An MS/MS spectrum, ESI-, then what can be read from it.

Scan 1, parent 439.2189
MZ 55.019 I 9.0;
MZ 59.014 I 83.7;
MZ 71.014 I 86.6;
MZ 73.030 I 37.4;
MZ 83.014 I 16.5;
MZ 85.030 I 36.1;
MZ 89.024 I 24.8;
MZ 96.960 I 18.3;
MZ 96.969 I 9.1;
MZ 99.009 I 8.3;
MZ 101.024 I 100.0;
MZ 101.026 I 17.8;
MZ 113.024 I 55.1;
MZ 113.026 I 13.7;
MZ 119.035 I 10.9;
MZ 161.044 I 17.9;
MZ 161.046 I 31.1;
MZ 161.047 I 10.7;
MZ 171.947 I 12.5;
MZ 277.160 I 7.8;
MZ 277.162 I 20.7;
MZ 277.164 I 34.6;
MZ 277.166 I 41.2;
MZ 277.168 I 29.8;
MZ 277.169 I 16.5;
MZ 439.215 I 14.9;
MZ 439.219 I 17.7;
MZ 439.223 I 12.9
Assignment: C19H35O11-; most likely C19H36O11 as [M-H]-. No structure assigned.
Peak formulas, by exact mass: m/z 439.223 C19H35O11- precursor; m/z 439.219 C19H35O11- precursor; m/z 439.215 C19H35O11- precursor; m/z 277.168 C13H25O6- (loss of C6H10O5); m/z 277.166 C13H25O6- (loss of C6H10O5); m/z 277.164 C13H25O6- (loss of C6H10O5); m/z 119.035 C4H7O4-; m/z 113.026 C5H5O3-; m/z 113.024 C5H5O3-; m/z 101.026 C4H5O3-; m/z 101.024 C4H5O3-; m/z 99.009 C4H3O3-; m/z 89.024 C3H5O3-; m/z 85.030 C4H5O2-; m/z 83.014 C4H3O2-; m/z 73.030 C3H5O2-; m/z 71.014 C3H3O2-; m/z 59.014 C2H3O2-; m/z 55.019 C3H3O-
